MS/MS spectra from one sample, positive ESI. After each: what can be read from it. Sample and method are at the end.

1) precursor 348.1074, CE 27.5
95.050	17	C6H7O+
123.044	7	C7H7O2+
138.055	7	C7H8NO2+
141.055	4	C7H9O3+
151.039	100	C8H7O3+
166.050	50	C8H8NO3+
198.076	7	C9H12NO4+
316.081	24	C16H14NO6+ (CH4O lost)
Annotation: Composition C17H18NO7+; not identified further. Class: Benzene and substituted derivatives. (p = 1.00).

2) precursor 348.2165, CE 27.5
58.066	9	C3H8N+
84.960	2
98.976	11
116.986	7
126.010	2
128.986	3
134.997	2
158.997	2
177.007	4
205.002	4
300.195	5	C19H26NO2+ (CH4O2 lost)
330.206	52	C20H28NO3+ (H2O lost)
331.210	3
348.216	100	C20H30NO4+ (precursor)
Annotation: Composition C20H30NO4+; not identified further. (p = 0.98).

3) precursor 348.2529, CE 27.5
58.066	1	C3H8N+
85.029	1	C4H5O2+
103.039	1	C4H7O3+
105.070	1	C8H9+
127.039	1	C6H7O3+
287.200	1	C19H27O2+ (C2H7NO lost)
302.211	1	C19H28NO2+ (C2H6O lost)
312.231	1	C21H30NO+ (2 H2O lost)
330.242	6	C21H32NO2+ (H2O lost)
331.244	1
348.253	100	C21H34NO3+ (precursor)
Annotation: Composition C21H34NO3+; not identified further. Class: Prenol lipids. (p = 0.99).

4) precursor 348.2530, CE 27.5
58.066	6	C3H8N+
72.081	1	C4H10N+
85.029	1	C4H5O2+
91.055	1	C7H7+
98.097	2	C6H12N+
105.070	1	C8H9+
110.097	1	C7H12N+
124.112	1	C8H14N+
131.086	1	C10H11+
145.101	1	C11H13+
151.075	7	C9H11O2+
312.231	2	C21H30NO+ (2 H2O lost)
330.207	1
330.242	23	C21H32NO2+ (H2O lost)
331.247	2
348.253	100	C21H34NO3+ (precursor)
Annotation: Composition C21H34NO3+; not identified further. Class: Prenol lipids. (p = 1.00).

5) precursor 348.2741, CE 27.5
60.045	100	C2H6NO+
67.055	13	C5H7+
79.055	8	C6H7+
81.070	11	C6H9+
91.055	7	C7H7+
93.070	7	C7H9+
95.086	9	C7H11+
105.070	5	C8H9+
107.086	5	C8H11+
294.243	7	C18H32NO2+ (3 H2O lost)
312.253	10	C18H34NO3+ (2 H2O lost)
330.264	26	C18H36NO4+ (H2O lost)
348.274	55	C18H38NO5+ (precursor)
Annotation: Likely formula C18H37NO5 ([M+H]+, ion C18H38NO5+). (p = 0.99).

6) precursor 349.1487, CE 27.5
53.039	6	C4H5+
69.034	16	C4H5O+
71.050	6	C4H7O+
81.034	28	C5H5O+
85.029	61	C4H5O2+
97.029	5	C5H5O2+
99.044	33	C5H7O2+
103.039	61	C4H7O3+
109.029	25	C6H5O2+
127.039	100	C6H7O3+
145.049	11	C6H9O4+
187.060	7	C8H11O5+
Annotation: Composition C15H25O9+; not identified further. (p = 1.00).
Candidates for C15H26O10 [M+H-H2O]+, with the chance of each: CC(C)OC1OC(COC(=O)CC(C)(O)CC(=O)O)C(O)C(O)C1O: 30%; CC(C)OC1OC(CO)C(OC(=O)CC(C)(O)CC(=O)O)C(O)C1O: 7%; other: 63%

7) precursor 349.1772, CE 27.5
55.055	33	C4H7+
56.966	58
57.034	30	C3H5O+
67.055	73	C5H7+
69.071	47	C5H9+
79.055	58	C6H7+
81.070	100	C6H9+
91.055	45	C7H7+
93.070	81	C7H9+
95.049	37	C6H7O+
95.086	52	C7H11+
105.070	45	C8H9+
107.086	52	C8H11+
109.065	30	C7H9O+
119.086	36	C9H11+
121.102	33	C9H13+
131.086	42	C10H11+
133.101	42	C10H13+
147.117	25	C11H15+
151.039	50	C8H7O3+
152.042	51
166.050	24
255.090	25
267.090	30
269.104	52
275.200	89	C18H27O2+ (H3KO2 lost)
285.102	40
317.083	24
Annotation: Likely formula C18H30O4 ([M+K]+, ion C18H30KO4+). (p = 0.94).

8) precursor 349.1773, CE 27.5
55.055	17	C4H7+
57.034	15	C3H5O+
67.055	39	C5H7+
69.071	20	C5H9+
79.055	56	C6H7+
81.070	100	C6H9+
83.086	8	C6H11+
91.055	35	C7H7+
93.070	32	C7H9+
95.049	12	C6H7O+
95.086	25	C7H11+
97.065	9	C6H9O+
105.070	43	C8H9+
107.086	24	C8H11+
109.065	38	C7H9O+
109.101	11	C8H13+
117.070	13	C9H9+
119.086	30	C9H11+
121.101	14	C9H13+
131.086	22	C10H11+
133.101	31	C10H13+
145.101	20	C11H13+
147.116	13	C11H15+
159.116	14	C12H15+
173.133	9	C13H17+
257.190	16	C18H25O+ (H5KO3 lost)
275.201	44	C18H27O2+ (H3KO2 lost)
331.158	25
Annotation: Likely formula C18H30O4 ([M+K]+, ion C18H30KO4+). (p = 0.96).

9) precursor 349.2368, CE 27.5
53.039	17	C4H5+
55.055	32	C4H7+
57.034	21	C3H5O+
67.055	71	C5H7+
69.071	55	C5H9+
79.055	61	C6H7+
81.034	27	C5H5O+
81.070	100	C6H9+
91.055	65	C7H7+
93.070	55	C7H9+
95.013	18	C5H3O2+
95.050	25	C6H7O+
95.086	57	C7H11+
97.065	22	C6H9O+
105.070	83	C8H9+
107.049	44	C7H7O+
107.086	29	C8H11+
109.065	23	C7H9O+
117.070	23	C9H9+
119.086	45	C9H11+
131.085	28	C10H11+
133.101	51	C10H13+
145.101	23	C11H13+
147.117	21	C11H15+
159.117	18	C12H15+
179.143	22	C12H19O+
275.200	58	C18H27O2+ (C3H6O2 lost)
349.236	36	C21H33O4+ (precursor)
Annotation: Composition C21H33O4+; not identified further. (p = 1.00).
Candidates for C21H34O5 [M+H-H2O]+, with the chance of each: CCC=CCC1C(=O)C=CC1CCCCCCCC(=O)OCC(O)CO: 38%; other: 62%

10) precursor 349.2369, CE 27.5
55.055	16	C4H7+
57.034	18	C3H5O+
67.055	32	C5H7+
69.071	18	C5H9+
79.055	27	C6H7+
81.070	39	C6H9+
83.050	9	C5H7O+
91.055	28	C7H7+
93.070	34	C7H9+
95.050	11	C6H7O+
95.086	24	C7H11+
105.070	30	C8H9+
107.049	10	C7H7O+
107.086	22	C8H11+
109.065	14	C7H9O+
109.101	11	C8H13+
117.070	11	C9H9+
119.086	17	C9H11+
121.065	15	C8H9O+
121.101	10	C9H13+
131.085	21	C10H11+
133.101	22	C10H13+
145.101	16	C11H13+
147.117	13	C11H15+
159.117	9	C12H15+
257.190	19	C18H25O+ (C3H8O3 lost)
275.200	100	C18H27O2+ (C3H6O2 lost)
349.237	29	C21H33O4+ (precursor)
Annotation: Composition C21H33O4+; not identified further. (p = 1.00).
Candidates for C21H34O5 [M+H-H2O]+, with the chance of each: CCC=CCC1C(=O)C=CC1CCCCCCCC(=O)OCC(O)CO: 38%; other: 62%

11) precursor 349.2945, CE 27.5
55.055	7	C4H7+
57.071	41	C4H9+
67.055	8	C5H7+
69.071	6	C5H9+
71.086	26	C5H11+
79.055	6	C6H7+
81.071	10	C6H9+
85.102	20	C6H13+
89.060	100
91.055	8	C7H7+
93.070	9	C7H9+
95.050	4	C6H7O+
95.086	9	C7H11+
105.070	13	C8H9+
107.070	7	C4H11O3+
107.086	8	C8H11+
109.101	5	C8H13+
119.086	8	C9H11+
121.101	9	C9H13+
131.085	7	C10H11+
133.086	30
133.101	6	C10H13+
145.101	6	C11H13+
151.096	5	C6H15O4+
177.112	6
195.123	19	C8H19O5+
275.201	6
Annotation: Likely formula C19H40O5 ([M+H]+, ion C19H41O5+). Class: Organooxygen compounds. (p = 0.98).
Candidates for C19H40O5 [M+H]+, with the chance of each: 2-[2-[2-(2-undecoxyethoxy)ethoxy]ethoxy]ethanol, CCCCCCCCCCCOCCOCCOCCOCCO: 43%; other: 57%

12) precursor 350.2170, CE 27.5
55.055	11	C4H7+
57.034	5	C3H5O+
67.055	5	C5H7+
69.034	5	C4H5O+
69.071	6	C5H9+
71.050	9	C4H7O+
79.055	5	C6H7+
81.034	8	C5H5O+
81.071	23	C6H9+
83.050	6	C5H7O+
83.086	10	C6H11+
85.029	11	C4H5O2+
91.055	11	C7H7+
93.070	43	C7H9+
95.086	30	C7H11+
97.028	6	C5H5O2+
97.065	24	C6H9O+
101.097	7	C6H13O+
107.086	67	C8H11+
109.101	32	C8H13+
123.117	21	C9H15+
135.117	100	C10H15+
136.120	5
153.127	49	C10H17O+
171.138	55	C10H19O2+
172.141	5
207.065	9
305.887	5
Annotation: Likely formula C16H28O7 ([M+NH4]+, ion C16H32NO7+). (p = 0.97).

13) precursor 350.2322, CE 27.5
70.066	4	C4H8N+
91.055	1	C7H7+
93.070	2	C7H9+
96.081	3	C6H10N+
105.070	2	C8H9+
131.085	2	C10H11+
143.086	2	C11H11+
145.101	1	C11H13+
170.063	4
188.073	1
270.112	2
282.184	2	C19H24NO+ (CH8O3 lost)
300.195	4	C19H26NO2+ (CH6O2 lost)
314.211	3	C20H28NO2+ (2 H2O lost)
332.221	33	C20H30NO3+ (H2O lost)
333.225	3
350.232	100	C20H32NO4+ (precursor)
Annotation: Composition C20H32NO4+; not identified further. (p = 1.00).

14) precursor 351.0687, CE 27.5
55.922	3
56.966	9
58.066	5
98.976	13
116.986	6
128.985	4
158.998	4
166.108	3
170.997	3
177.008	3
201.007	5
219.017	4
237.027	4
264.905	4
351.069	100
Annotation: No annotation.

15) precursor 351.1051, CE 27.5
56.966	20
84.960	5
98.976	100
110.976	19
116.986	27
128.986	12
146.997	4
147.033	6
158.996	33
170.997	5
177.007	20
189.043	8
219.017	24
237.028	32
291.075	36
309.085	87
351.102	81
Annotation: Unknown.

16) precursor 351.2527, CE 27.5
55.055	29	C4H7+
57.034	23	C3H5O+
67.055	75	C5H7+
69.071	25	C5H9+
71.086	55	C5H11+
79.055	59	C6H7+
81.070	76	C6H9+
91.055	43	C7H7+
93.070	78	C7H9+
95.050	17	C6H7O+
95.086	46	C7H11+
99.081	42	C6H11O+
105.070	36	C8H9+
107.086	44	C8H11+
109.101	24	C8H13+
119.086	29	C9H11+
121.101	33	C9H13+
133.101	24	C10H13+
135.117	39	C10H15+
147.117	15	C11H15+
149.132	18	C11H17+
151.112	19	C10H15O+
161.132	18	C12H17+
179.143	100	C12H19O+
259.205	19	C18H27O+ (C3H8O3 lost)
277.216	38	C18H29O2+ (C3H6O2 lost)
306.076	20
351.253	46	C21H35O4+ (precursor)
Annotation: Composition C21H35O4+; not identified further. (p = 1.00).

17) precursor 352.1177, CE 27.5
69.034	1	C4H5O+
69.092	2
105.034	1	C7H5O+
154.122	2
261.079	1
264.065	2	C16H10NO3+ (C4H8O2 lost)
265.073	2
266.081	3	C16H12NO3+ (C4H6O2 lost)
279.052	2
279.088	2
280.094	2
291.089	3	C18H13NO3+•
292.061	1	C17H10NO4+ (C3H8O lost)
292.095	1
293.068	4	C17H11NO4+•
294.076	7	C17H12NO4+ (C3H6O lost)
306.076	4	C18H12NO4+ (C2H6O lost)
307.047	3
307.083	2
308.091	19	C18H14NO4+ (C2H4O lost)
309.095	1
320.092	2	C19H14NO4+ (CH4O lost)
321.062	1
322.070	25	C18H12NO5+ (C2H6 lost)
323.075	2
336.086	17	C19H14NO5+ (CH4 lost)
337.093	7	C19H15NO5+•
352.117	100	C20H18NO5+ (precursor)
Annotation: Composition C20H18NO5+; not identified further. (p = 1.00).

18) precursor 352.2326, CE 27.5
55.055	6	C4H7+
57.034	4	C3H5O+
61.029	5	C2H5O2+
67.055	6	C5H7+
69.034	13	C4H5O+
69.071	4	C5H9+
70.066	9	C4H8N+
71.050	5	C4H7O+
81.034	4	C5H5O+
81.070	21	C6H9+
85.029	41	C4H5O2+
95.086	21	C7H11+
97.029	12	C5H5O2+
127.039	7	C6H7O3+
145.049	7	C6H9O4+
154.159	6	C10H20N+
172.169	87	C10H22NO+
190.180	100	C10H24NO2+
232.191	4	C12H26NO3+
316.211	4
334.222	7	C16H32NO6+ (H2O lost)
352.233	43	C16H34NO7+ (precursor)
Annotation: Composition C16H34NO7+; not identified further. (p = 1.00).

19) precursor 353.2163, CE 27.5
55.055	18	C4H7+
57.071	30	C4H9+
59.050	9	C3H7O+
67.055	21	C5H7+
69.034	12	C4H5O+
69.071	20	C5H9+
71.050	32	C4H7O+
79.055	8	C6H7+
81.034	7	C5H5O+
81.070	100	C6H9+
85.029	16	C4H5O2+
85.065	53	C5H9O+
93.070	9	C7H9+
95.049	9	C6H7O+
95.086	67	C7H11+
97.102	12	C7H13+
99.081	81	C6H11O+
107.086	7	C8H11+
109.101	9	C8H13+
137.132	33	C10H17+
155.143	99	C10H19O+
173.154	31	C10H21O2+
191.164	57	C10H23O3+
261.091	7
293.115	8
321.109	9
335.124	9
339.109	7
Annotation: Likely formula C16H32O8 ([M+H]+, ion C16H33O8+). Class: Fatty Acyls. (p = 0.96).

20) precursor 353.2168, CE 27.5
55.055	9	C4H7+
57.071	23	C4H9+
67.055	16	C5H7+
69.034	5	C4H5O+
69.071	15	C5H9+
71.050	7	C4H7O+
73.065	6	C4H9O+
79.055	4	C6H7+
81.070	66	C6H9+
83.086	5	C6H11+
85.029	7	C4H5O2+
85.065	100	C5H9O+
95.086	40	C7H11+
97.102	6	C7H13+
99.081	69	C6H11O+
109.101	4	C8H13+
137.132	25	C10H17+
145.028	10	C9H5O2+
155.143	86	C10H19O+
173.153	20	C10H21O2+
177.054	22	C10H9O3+
191.164	53	C10H23O3+
339.109	5
Annotation: Likely formula C16H32O8 ([M+H]+, ion C16H33O8+). Class: Fatty Acyls. (p = 0.99).

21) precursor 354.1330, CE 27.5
233.083	1
249.077	6
250.085	2
265.072	2
266.081	3	C16H12NO3+ (C4H8O2 lost)
277.073	3
278.080	5	C17H12NO3+ (C3H8O2 lost)
279.089	2
280.060	1	C16H10NO4+ (C4H10O lost)
280.097	3	C17H14NO3+ (C3H6O2 lost)
281.066	2
290.081	1
293.105	1
294.076	4	C17H12NO4+ (C3H8O lost)
295.084	8	C17H13NO4+•
296.091	4	C17H14NO4+ (C3H6O lost)
306.076	2	C18H12NO4+ (C2H8O lost)
307.084	2
308.091	24	C18H14NO4+ (C2H6O lost)
309.097	2
310.107	15	C18H16NO4+ (C2H4O lost)
322.107	5	C19H16NO4+ (CH4O lost)
323.118	1
324.086	20	C18H14NO5+ (C2H6 lost)
325.091	1
338.101	4	C19H16NO5+ (CH4 lost)
339.109	10	C19H17NO5+•
354.133	100	C20H20NO5+ (precursor)
Annotation: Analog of 8-oxopseudopalmatine (COc1cc2c(cc1OC)-c1cc3cc(OC)c(OC)cc3c(=O)n1CC2); mass difference -14.0157, -CH2. Formula C20H19NO5, [M+H]+. The scaffold is a hypothesis.

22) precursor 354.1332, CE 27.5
237.077	1
249.078	6	C16H11NO2+•
250.085	2
265.073	1
266.081	3	C16H12NO3+ (C4H8O2 lost)
267.089	2
277.073	3
278.081	7	C17H12NO3+ (C3H8O2 lost)
279.088	2
280.096	2	C17H14NO3+ (C3H6O2 lost)
281.068	1
293.104	1
294.076	3	C17H12NO4+ (C3H8O lost)
295.084	8	C17H13NO4+•
296.091	3	C17H14NO4+ (C3H6O lost)
306.076	2	C18H12NO4+ (C2H8O lost)
307.083	2
308.091	23	C18H14NO4+ (C2H6O lost)
309.096	3
310.107	15	C18H16NO4+ (C2H4O lost)
322.106	5	C19H16NO4+ (CH4O lost)
323.077	1
323.114	2
324.086	20	C18H14NO5+ (C2H6 lost)
325.091	2
338.101	4	C19H16NO5+ (CH4 lost)
339.109	9	C19H17NO5+•
354.133	100	C20H20NO5+ (precursor)
Annotation: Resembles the [M+H]+ spectrum of 8-oxopseudopalmatine (COc1cc2c(cc1OC)-c1cc3cc(OC)c(OC)cc3c(=O)n1CC2, m/z 368.1492); the precursor differs by -CH2. That gives C20H19NO5 ([M+H]+). The formula is firmer than the structure.

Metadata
Study organism: Aconitum carmichaelii
Mass spectrometer: Q Exactive
Study: Reference metabolome of Aconitum carmichaelii, several tissues, redundant spectra removed
